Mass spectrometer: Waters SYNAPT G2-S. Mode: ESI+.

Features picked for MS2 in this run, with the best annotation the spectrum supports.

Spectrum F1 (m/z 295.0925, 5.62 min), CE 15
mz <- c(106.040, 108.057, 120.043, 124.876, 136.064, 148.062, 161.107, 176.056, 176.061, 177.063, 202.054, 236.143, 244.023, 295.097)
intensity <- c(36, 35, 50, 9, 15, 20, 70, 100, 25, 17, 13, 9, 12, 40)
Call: Best structure, with high confidence: Pteroic acid, Nc1nc(O)c2nc(CNc3ccc(C(=O)O)cc3)cnc2n1 (C14H12N6O3, [M+H-H2O]+). Class: Pteridines and derivatives.
Peak assignments: 295.097 = precursor; 176.056 = C7H6N5O+ from *Cc1cnc2nc(N)nc(O)c2n1; 148.062 = C6H6N5+ loss of C8H5NO2; 106.040 = C5H4N3+ loss of C9H7N3O2
Ranked candidates for C14H12N6O3 [M+H-H2O]+: Pteroic acid, Nc1nc(O)c2nc(CNc3ccc(C(=O)O)cc3)cnc2n1 (1.00); something else (0.00)

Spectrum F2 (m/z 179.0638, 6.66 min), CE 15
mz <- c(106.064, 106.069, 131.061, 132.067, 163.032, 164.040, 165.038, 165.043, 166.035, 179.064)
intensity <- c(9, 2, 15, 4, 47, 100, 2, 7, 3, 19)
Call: Tentative composition C9H11N2S+.
Peak assignments: 179.064 = precursor; 163.032 = C8H7N2S+ loss of CH4; 131.061 = C8H7N2+ loss of CH4S; 106.064 = C7H8N+ loss of C2H3NS

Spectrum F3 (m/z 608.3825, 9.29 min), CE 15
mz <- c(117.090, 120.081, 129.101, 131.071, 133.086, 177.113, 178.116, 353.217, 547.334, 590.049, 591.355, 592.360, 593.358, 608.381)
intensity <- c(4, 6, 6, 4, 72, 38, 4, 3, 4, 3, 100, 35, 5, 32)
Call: The ion is C26H58NO14+.
Peak assignments: 608.381 = precursor; 591.355 = C26H55O14+ loss of NH3; 547.334 = C24H51O13+ loss of C2H7NO; 177.113 = C8H17O4+; 133.086 = C6H13O3+; 131.071 = C6H11O3+

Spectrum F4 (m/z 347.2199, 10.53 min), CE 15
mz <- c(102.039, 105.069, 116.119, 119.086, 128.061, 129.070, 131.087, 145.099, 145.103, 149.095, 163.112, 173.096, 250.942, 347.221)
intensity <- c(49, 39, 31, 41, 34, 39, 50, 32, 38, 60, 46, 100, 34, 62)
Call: The ion is C21H31O4+.
Peak assignments: 347.221 = precursor; 173.096 = C12H13O+ loss of C9H18O3; 163.112 = C11H15O+ loss of C10H16O3; 149.095 = C10H13O+ loss of C11H18O3; 131.087 = C10H11+; 129.070 = C10H9+; 119.086 = C9H11+; 105.069 = C8H9+

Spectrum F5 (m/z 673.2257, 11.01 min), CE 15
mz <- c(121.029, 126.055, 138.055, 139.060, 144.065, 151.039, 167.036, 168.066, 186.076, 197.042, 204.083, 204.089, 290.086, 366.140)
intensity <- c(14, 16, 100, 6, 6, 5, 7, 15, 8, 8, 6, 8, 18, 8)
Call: The ion is C25H41N2O19+. Class: Organooxygen compounds.
Peak assignments: 366.140 = C14H24NO10+; 290.086 = C11H16NO8+; 204.089 = C8H14NO5+; 204.083 = C15H10N+; 197.042 = C4H9N2O7+; 186.076 = C8H12NO4+; 168.066 = C8H10NO3+; 167.036 = C8H7O4+; 151.039 = C8H7O3+; 144.065 = C6H10NO3+; 138.055 = C7H8NO2+; 126.055 = C6H8NO2+; 121.029 = C7H5O2+
Ranked candidates for C25H42N2O20 [M+H-H2O]+: beta-Neup5Gc-(2->6)-Galp-(1->4)-GlcpNAc, CC(=O)NC1C(O)OC(CO)C(OC2OC(COC3(C(=O)O)CC(O)C(NC(=O)CO)C(C(O)C(O)CO)O3)C(O)C(O)C2O)C1O (0.09); alpha-Neup5Gc-(2->3)-Galp-(1->4)-GlcNAcp, CC(=O)NC1C(O)OC(CO)C(OC2OC(CO)C(O)C(OC3(C(=O)O)CC(O)C(NC(=O)CO)C(C(O)C(O)CO)O3)C2O)C1O (0.04); something else (0.87)

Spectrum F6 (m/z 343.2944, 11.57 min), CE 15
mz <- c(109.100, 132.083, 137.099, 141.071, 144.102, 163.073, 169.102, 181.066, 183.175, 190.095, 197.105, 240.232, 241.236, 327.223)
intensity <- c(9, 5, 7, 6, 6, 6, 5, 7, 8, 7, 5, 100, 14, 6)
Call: The ion is C19H39N2O3+. Class: Carboxylic acids and derivatives.
Peak assignments: 240.232 = C15H30NO+ loss of C4H9NO2; 183.175 = C12H23O+ loss of C7H16N2O2; 169.102 = C13H13+ loss of C6H26N2O3; 144.102 = C7H14NO2+ loss of C12H25NO; 141.071 = C11H9+; 109.100 = C8H13+

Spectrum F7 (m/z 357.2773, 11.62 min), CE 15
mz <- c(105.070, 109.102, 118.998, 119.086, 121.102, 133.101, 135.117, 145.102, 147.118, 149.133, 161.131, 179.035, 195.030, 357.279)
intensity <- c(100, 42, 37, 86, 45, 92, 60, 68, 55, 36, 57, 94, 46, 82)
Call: The ion is C24H37O2+. Class: Steroids and steroid derivatives.
Peak assignments: 357.279 = precursor; 149.133 = C11H17+; 147.118 = C11H15+; 145.102 = C11H13+; 135.117 = C10H15+; 133.101 = C10H13+; 121.102 = C9H13+; 119.086 = C9H11+; 109.102 = C8H13+; 105.070 = C8H9+

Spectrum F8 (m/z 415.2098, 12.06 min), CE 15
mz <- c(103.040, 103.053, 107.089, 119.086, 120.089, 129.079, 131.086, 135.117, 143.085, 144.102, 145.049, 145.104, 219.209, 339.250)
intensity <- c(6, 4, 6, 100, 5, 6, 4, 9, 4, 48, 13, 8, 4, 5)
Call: The ion is C24H31O6+.
Peak assignments: 145.049 = C6H9O4+; 143.085 = C11H11+; 135.117 = C10H15+; 131.086 = C10H11+; 119.086 = C9H11+; 103.040 = C4H7O3+

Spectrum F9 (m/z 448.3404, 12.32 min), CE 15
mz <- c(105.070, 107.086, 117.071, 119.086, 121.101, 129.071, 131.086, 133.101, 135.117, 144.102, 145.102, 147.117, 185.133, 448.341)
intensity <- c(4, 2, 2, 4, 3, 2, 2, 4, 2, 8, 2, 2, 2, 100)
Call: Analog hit: FA 20:4 amide of gamma-aminobutyric acid | [M+H]+ | delta +58.0419 | +C3H6O. Ion C27H46NO4+, neutral C27H45NO4. The link is tentative.
Peak assignments: 448.341 = precursor; 185.133 = C14H17+; 147.117 = C11H15+; 145.102 = C11H13+; 144.102 = C7H14NO2+; 135.117 = C10H15+; 133.101 = C10H13+; 131.086 = C10H11+; 129.071 = C10H9+; 121.101 = C9H13+; 119.086 = C9H11+; 117.071 = C9H9+; 107.086 = C8H11+; 105.070 = C8H9+

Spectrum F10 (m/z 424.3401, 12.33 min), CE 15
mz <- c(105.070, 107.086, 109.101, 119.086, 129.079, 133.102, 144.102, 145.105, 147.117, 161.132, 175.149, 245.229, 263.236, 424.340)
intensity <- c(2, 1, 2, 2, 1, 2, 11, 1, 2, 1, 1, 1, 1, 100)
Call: The ion is C25H46NO4+. Class: Fatty Acyls.
Peak assignments: 424.340 = precursor; 263.236 = C18H31O+ loss of C7H15NO3; 245.229 = C18H29+ loss of C7H17NO4; 175.149 = C13H19+; 161.132 = C12H17+; 147.117 = C11H15+; 144.102 = C7H14NO2+; 133.102 = C10H13+; 119.086 = C9H11+; 109.101 = C8H13+; 107.086 = C8H11+; 105.070 = C8H9+

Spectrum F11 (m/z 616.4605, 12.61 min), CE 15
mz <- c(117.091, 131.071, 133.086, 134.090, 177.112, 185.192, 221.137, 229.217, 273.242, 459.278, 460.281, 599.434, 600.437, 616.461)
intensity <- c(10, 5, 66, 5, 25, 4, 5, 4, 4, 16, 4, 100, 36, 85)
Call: The ion is C30H66NO11+.
Peak assignments: 616.461 = precursor; 599.434 = C30H63O11+ loss of NH3; 459.278 = C20H43O11+ loss of C10H23N; 273.242 = C16H33O3+; 229.217 = C14H29O2+; 221.137 = C10H21O5+; 185.192 = C12H25O+; 177.112 = C8H17O4+; 133.086 = C6H13O3+; 131.071 = C6H11O3+; 117.091 = C6H13O2+

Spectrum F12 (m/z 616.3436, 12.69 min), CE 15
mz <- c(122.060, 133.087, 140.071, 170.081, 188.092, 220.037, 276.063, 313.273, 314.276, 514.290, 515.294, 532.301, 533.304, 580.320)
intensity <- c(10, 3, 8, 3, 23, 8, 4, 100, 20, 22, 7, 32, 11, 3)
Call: C27H55NO12P+; most likely C27H54NO12P as [M+H]+. No structure assigned.
Peak assignments: 313.273 = C19H37O3+; 220.037 = C7H11NO5P+; 188.092 = C8H14NO4+; 140.071 = C7H10NO2+; 122.060 = C7H8NO+
Ranked candidates for C27H54NO12P [M+H]+: CCCCCCCCCCCCCCCC(=O)OCC(O)COP(=O)(O)OCCNCC1(O)OCC(O)C(O)C1O (0.41); CCCCCCCCCCCCCCCC(=O)OC(CO)COP(=O)(O)OCCNCC1(O)OCC(O)C(O)C1O (0.13); something else (0.46)
